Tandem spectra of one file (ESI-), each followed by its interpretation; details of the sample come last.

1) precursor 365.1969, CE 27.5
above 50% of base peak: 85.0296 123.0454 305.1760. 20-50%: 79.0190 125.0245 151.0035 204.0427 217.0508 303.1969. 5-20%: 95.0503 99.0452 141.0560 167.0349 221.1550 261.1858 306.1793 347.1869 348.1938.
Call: Ion formula C20H29O6-; adduct and structure open. (p = 0.99).
Assigned peaks: 79.0190: C5H3O-; 85.0296: C4H5O2-; 95.0503: C6H7O-; 99.0452: C5H7O2-; 123.0454: C7H7O2-; 125.0245: C6H5O3-; 141.0560: C7H9O3-; 167.0349: C8H7O4-; 204.0427: C11H8O4-•; 221.1550: C14H21O2-; 261.1858: C17H25O2-; 303.1969: C19H27O3- (CH2O3 lost); 305.1760: C18H25O4- (C2H4O2 lost); 347.1869: C20H27O5- (H2O lost)

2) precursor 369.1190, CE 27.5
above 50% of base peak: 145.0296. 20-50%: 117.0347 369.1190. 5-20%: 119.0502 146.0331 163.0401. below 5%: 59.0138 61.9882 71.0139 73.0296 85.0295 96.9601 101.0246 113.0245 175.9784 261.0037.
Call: Likely formula C17H22O9 ([M-H]-, ion C17H21O9-). Class: Cinnamic acids and derivatives. (p = 0.98).
Assigned peaks: 59.0138: C2H3O2-; 71.0139: C3H3O2-; 117.0347: C8H5O-; 119.0502: C8H7O-; 145.0296: C9H5O2-; 163.0401: C9H7O3-; 369.1190: C17H21O9- precursor

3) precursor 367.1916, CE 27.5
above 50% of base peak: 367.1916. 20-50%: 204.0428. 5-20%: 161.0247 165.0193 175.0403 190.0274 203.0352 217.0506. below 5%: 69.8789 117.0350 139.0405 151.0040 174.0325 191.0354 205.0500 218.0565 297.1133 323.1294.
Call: Best ion formula, uncertain: C23H27O4-. (p = 0.81).
Assigned peaks: 117.0350: C8H5O-; 139.0405: C7H7O3-; 161.0247: C9H5O3-; 165.0193: C8H5O4-; 175.0403: C10H7O3-; 190.0274: C10H6O4-•; 191.0354: C10H7O4-; 203.0352: C11H7O4-; 204.0428: C11H8O4-•; 205.0500: C11H9O4-; 217.0506: C12H9O4-; 297.1133: C18H17O4- (C5H10 lost); 323.1294: C20H19O4- (C3H8 lost); 367.1916: C23H27O4- precursor

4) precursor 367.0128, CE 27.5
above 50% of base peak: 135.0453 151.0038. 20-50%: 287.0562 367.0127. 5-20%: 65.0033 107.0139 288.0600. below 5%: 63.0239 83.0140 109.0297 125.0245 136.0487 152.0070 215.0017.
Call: Likely formula C15H12O9S ([M-H]-, ion C15H11O9S-). Class: Flavonoids. (p = 0.99).
Structure candidates for C15H12O9S [M-H]-, most likely first: O=C1CC(c2ccc(O)c(OS(=O)(=O)O)c2)Oc2cc(O)cc(O)c21 (in silico) 0.06; O=C1CC(c2ccc(OS(=O)(=O)O)c(O)c2)Oc2cc(O)cc(O)c21 (in silico) 0.05; none of these 0.89
Assigned peaks: 65.0033: C4HO-; 125.0245: C6H5O3-; 135.0453: C8H7O2-; 287.0562: C15H11O6- (SO3 lost); 367.0127: C15H11O9S- precursor

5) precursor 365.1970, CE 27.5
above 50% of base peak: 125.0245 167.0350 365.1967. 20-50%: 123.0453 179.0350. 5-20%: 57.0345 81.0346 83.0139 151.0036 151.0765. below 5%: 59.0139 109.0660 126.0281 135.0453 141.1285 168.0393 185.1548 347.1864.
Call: Ion formula C20H29O6-; adduct and structure open. (p = 1.00).
Assigned peaks: 57.0345: C3H5O-; 59.0139: C2H3O2-; 81.0346: C5H5O-; 83.0139: C4H3O2-; 123.0453: C7H7O2-; 125.0245: C6H5O3-; 135.0453: C8H7O2-; 151.0765: C9H11O2-; 167.0350: C8H7O4-; 179.0350: C9H7O4-; 347.1864: C20H27O5- (H2O lost); 365.1967: C20H29O6- precursor

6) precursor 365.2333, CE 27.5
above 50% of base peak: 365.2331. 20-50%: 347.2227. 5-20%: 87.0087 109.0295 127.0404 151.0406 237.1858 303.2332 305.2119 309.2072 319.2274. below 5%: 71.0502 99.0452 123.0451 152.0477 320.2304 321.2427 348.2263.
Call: Ion formula C21H33O5-; adduct and structure open. (p = 1.00).
Assigned peaks: 71.0502: C4H7O-; 87.0087: C3H3O3-; 99.0452: C5H7O2-; 109.0295: C6H5O2-; 123.0451: C7H7O2-; 127.0404: C6H7O3-; 151.0406: C8H7O3-; 152.0477: C8H8O3-•; 237.1858: C15H25O2-; 303.2332: C20H31O2- (CH2O3 lost); 305.2119: C19H29O3- (C2H4O2 lost); 309.2072: C18H29O4- (C3H4O lost); 347.2227: C21H31O4- (H2O lost); 365.2331: C21H33O5- precursor

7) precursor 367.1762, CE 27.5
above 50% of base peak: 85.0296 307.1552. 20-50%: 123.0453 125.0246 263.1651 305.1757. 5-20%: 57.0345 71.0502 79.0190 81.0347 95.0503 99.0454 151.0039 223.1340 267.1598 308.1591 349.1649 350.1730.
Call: Ion formula C19H27O7-; adduct and structure open. (p = 1.00).
Assigned peaks: 57.0345: C3H5O-; 71.0502: C4H7O-; 79.0190: C5H3O-; 81.0347: C5H5O-; 85.0296: C4H5O2-; 95.0503: C6H7O-; 99.0454: C5H7O2-; 123.0453: C7H7O2-; 125.0246: C6H5O3-; 223.1340: C13H19O3-; 263.1651: C16H23O3-; 267.1598: C15H23O4-; 305.1757: C18H25O4- (CH2O3 lost); 307.1552: C17H23O5- (C2H4O2 lost)

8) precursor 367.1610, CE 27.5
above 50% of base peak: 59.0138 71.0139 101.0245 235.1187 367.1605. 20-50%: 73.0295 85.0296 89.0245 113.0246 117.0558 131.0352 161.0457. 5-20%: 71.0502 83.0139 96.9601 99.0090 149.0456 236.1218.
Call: Ion formula C15H27O10-; adduct and structure open. (p = 1.00).
Assigned peaks: 59.0138: C2H3O2-; 71.0139: C3H3O2-; 71.0502: C4H7O-; 73.0295: C3H5O2-; 83.0139: C4H3O2-; 85.0296: C4H5O2-; 89.0245: C3H5O3-; 99.0090: C4H3O3-; 101.0245: C4H5O3-; 113.0246: C5H5O3-; 117.0558: C5H9O3-; 131.0352: C5H7O4-; 149.0456: C5H9O5-; 161.0457: C6H9O5-; 235.1187: C10H19O6-; 367.1605: C15H27O10- precursor

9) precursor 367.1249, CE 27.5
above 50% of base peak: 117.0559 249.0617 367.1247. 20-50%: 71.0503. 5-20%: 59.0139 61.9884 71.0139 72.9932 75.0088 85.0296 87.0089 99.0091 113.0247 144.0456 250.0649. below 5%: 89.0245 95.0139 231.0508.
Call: Ion formula C14H23O11-; adduct and structure open. (p = 0.99).
Assigned peaks: 59.0139: C2H3O2-; 71.0139: C3H3O2-; 71.0503: C4H7O-; 72.9932: C2HO3-; 75.0088: C2H3O3-; 85.0296: C4H5O2-; 87.0089: C3H3O3-; 89.0245: C3H5O3-; 95.0139: C5H3O2-; 99.0091: C4H3O3-; 113.0247: C5H5O3-; 117.0559: C5H9O3-; 231.0508: C9H11O7-; 249.0617: C9H13O8-; 367.1247: C14H23O11- precursor

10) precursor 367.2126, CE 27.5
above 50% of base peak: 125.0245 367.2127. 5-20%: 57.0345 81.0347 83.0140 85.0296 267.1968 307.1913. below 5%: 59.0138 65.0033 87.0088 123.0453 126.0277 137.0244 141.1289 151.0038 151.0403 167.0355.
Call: Likely formula C20H32O6 ([M-H]-, ion C20H31O6-). Class: Fatty Acyls. (p = 0.99).
Assigned peaks: 57.0345: C3H5O-; 81.0347: C5H5O-; 83.0140: C4H3O2-; 85.0296: C4H5O2-; 87.0088: C3H3O3-; 125.0245: C6H5O3-; 267.1968: C16H27O3-; 307.1913: C18H27O4- (C2H4O2 lost); 367.2127: C20H31O6- precursor

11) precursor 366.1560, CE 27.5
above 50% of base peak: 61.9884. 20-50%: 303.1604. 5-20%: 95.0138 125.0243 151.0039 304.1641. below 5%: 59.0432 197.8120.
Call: Best ion formula, uncertain: C18H24NO7-. (p = 0.85).
Assigned peaks: 95.0138: C5H3O2-; 125.0243: C6H5O3-

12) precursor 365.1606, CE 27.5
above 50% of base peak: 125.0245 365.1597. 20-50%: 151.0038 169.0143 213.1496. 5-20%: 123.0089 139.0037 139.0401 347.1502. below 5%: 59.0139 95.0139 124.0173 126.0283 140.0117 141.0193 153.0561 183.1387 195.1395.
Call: Ion formula C19H25O7-; adduct and structure open. Class: Benzene and substituted derivatives. (p = 1.00).
Assigned peaks: 59.0139: C2H3O2-; 95.0139: C5H3O2-; 125.0245: C6H5O3-; 139.0401: C7H7O3-; 141.0193: C6H5O4-; 153.0561: C8H9O3-; 169.0143: C7H5O5-; 183.1387: C11H19O2-; 195.1395: C12H19O2-; 213.1496: C12H21O3-; 347.1502: C19H23O6- (H2O lost); 365.1597: C19H25O7- precursor

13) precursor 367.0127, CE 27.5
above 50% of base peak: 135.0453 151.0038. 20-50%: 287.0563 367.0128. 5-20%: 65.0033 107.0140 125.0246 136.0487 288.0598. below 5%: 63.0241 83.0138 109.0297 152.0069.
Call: Likely formula C15H12O9S ([M-H]-, ion C15H11O9S-). Class: Flavonoids. (p = 0.99).
Structure candidates for C15H12O9S [M-H]-, most likely first: O=C1CC(c2ccc(O)c(OS(=O)(=O)O)c2)Oc2cc(O)cc(O)c21 (in silico) 0.06; O=C1CC(c2ccc(OS(=O)(=O)O)c(O)c2)Oc2cc(O)cc(O)c21 (in silico) 0.05; none of these 0.89
Assigned peaks: 65.0033: C4HO-; 83.0138: C4H3O2-; 125.0246: C6H5O3-; 135.0453: C8H7O2-; 287.0563: C15H11O6- (SO3 lost); 367.0128: C15H11O9S- precursor

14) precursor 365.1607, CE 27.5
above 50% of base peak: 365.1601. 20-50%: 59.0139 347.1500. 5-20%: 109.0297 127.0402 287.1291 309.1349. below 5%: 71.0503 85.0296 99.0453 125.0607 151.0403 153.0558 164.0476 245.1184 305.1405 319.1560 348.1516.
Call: Ion formula C19H25O7-; adduct and structure open. (p = 1.00).
Assigned peaks: 59.0139: C2H3O2-; 71.0503: C4H7O-; 85.0296: C4H5O2-; 99.0453: C5H7O2-; 109.0297: C6H5O2-; 125.0607: C7H9O2-; 127.0402: C6H7O3-; 151.0403: C8H7O3-; 153.0558: C8H9O3-; 245.1184: C15H17O3-; 287.1291: C17H19O4- (C2H6O3 lost); 305.1405: C17H21O5- (C2H4O2 lost); 309.1349: C16H21O6- (C3H4O lost); 319.1560: C18H23O5- (CH2O2 lost); 347.1500: C19H23O6- (H2O lost); 365.1601: C19H25O7- precursor

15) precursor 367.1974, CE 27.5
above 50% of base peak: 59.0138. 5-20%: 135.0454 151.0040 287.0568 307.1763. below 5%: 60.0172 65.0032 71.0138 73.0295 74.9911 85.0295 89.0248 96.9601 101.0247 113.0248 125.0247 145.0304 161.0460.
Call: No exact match. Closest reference: 2-(hydroxymethyl)-6-(3-hydroxy-6-methylheptoxy)oxane-3,4,5-triol, CC(C)CCC(O)CCOC1OC(CO)C(O)C(O)C1O ([M+HCOO]- 353.1817), shifted by +14.0157 (+CH2). Likely C15H30O7, observed as [M+HCOO]-. Most simply one more CH2 (methylated form or homolog), position undetermined. The scaffold is a hypothesis.
Assigned peaks: 59.0138: C2H3O2-; 71.0138: C3H3O2-; 73.0295: C3H5O2-; 85.0295: C4H5O2-; 101.0247: C4H5O3-; 113.0248: C5H5O3-; 161.0460: C6H9O5-; 307.1763: C14H27O7- (C2H4O2 lost)

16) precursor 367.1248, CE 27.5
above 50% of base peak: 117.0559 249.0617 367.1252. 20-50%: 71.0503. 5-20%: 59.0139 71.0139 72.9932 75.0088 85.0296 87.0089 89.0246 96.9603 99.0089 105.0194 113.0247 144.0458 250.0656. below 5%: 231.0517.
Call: Ion formula C14H23O11-; adduct and structure open. (p = 0.99).
Assigned peaks: 59.0139: C2H3O2-; 71.0139: C3H3O2-; 71.0503: C4H7O-; 72.9932: C2HO3-; 75.0088: C2H3O3-; 85.0296: C4H5O2-; 87.0089: C3H3O3-; 89.0246: C3H5O3-; 99.0089: C4H3O3-; 105.0194: C3H5O4-; 113.0247: C5H5O3-; 117.0559: C5H9O3-; 231.0517: C9H11O7-; 249.0617: C9H13O8-; 367.1252: C14H23O11- precursor

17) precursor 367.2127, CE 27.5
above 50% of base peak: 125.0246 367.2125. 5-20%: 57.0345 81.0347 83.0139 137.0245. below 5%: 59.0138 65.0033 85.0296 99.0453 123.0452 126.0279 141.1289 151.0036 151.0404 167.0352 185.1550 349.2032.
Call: Likely formula C20H32O6 ([M-H]-, ion C20H31O6-). Class: Fatty Acyls. (p = 0.99).
Assigned peaks: 57.0345: C3H5O-; 81.0347: C5H5O-; 83.0139: C4H3O2-; 125.0246: C6H5O3-; 137.0245: C7H5O3-; 141.1289: C9H17O-; 151.0404: C8H7O3-; 349.2032: C20H29O5- (H2O lost); 367.2125: C20H31O6- precursor

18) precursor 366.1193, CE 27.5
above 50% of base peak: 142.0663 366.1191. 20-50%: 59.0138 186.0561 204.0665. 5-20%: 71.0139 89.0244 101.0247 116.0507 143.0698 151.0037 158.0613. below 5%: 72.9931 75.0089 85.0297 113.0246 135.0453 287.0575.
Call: Likely formula C17H21NO8 ([M-H]-, ion C17H20NO8-). Class: Indoles and derivatives. (p = 0.99).
Structure candidates for C17H21NO8 [M-H]-, most likely first: O=C(O)C(Cc1c[nH]c2ccccc12)OC1OC(CO)C(O)C(O)C1O (in silico) 0.22; O=C(OC1OC(CO)C(O)C(O)C1O)C(O)Cc1cc2ccccc2[nH]1 0.05; none of these 0.73
Assigned peaks: 59.0138: C2H3O2-; 71.0139: C3H3O2-; 72.9931: C2HO3-; 89.0244: C3H5O3-; 101.0247: C4H5O3-; 116.0507: C8H6N-; 135.0453: C8H7O2-; 142.0663: C10H8N-; 158.0613: C10H8NO-; 186.0561: C11H8NO2-; 204.0665: C11H10NO3-; 366.1191: C17H20NO8- precursor

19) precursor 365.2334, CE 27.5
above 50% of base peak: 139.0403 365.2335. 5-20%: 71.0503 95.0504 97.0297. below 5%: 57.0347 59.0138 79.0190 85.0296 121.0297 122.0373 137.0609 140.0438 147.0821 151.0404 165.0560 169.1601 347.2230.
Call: Ion formula C21H33O5-; adduct and structure open. (p = 1.00).
Assigned peaks: 57.0347: C3H5O-; 71.0503: C4H7O-; 79.0190: C5H3O-; 95.0504: C6H7O-; 97.0297: C5H5O2-; 139.0403: C7H7O3-; 147.0821: C10H11O-; 169.1601: C11H21O-; 365.2335: C21H33O5- precursor

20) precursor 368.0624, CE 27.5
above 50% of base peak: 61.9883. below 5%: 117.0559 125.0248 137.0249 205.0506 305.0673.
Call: Formula only (level 4): ion C15H14NO10-; adduct uncertain.

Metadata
Source given for the study: Syzygium hancei
MS platform: Q Exactive
Study: Reference metabolome of Syzygium hancei, several tissues, redundant spectra removed
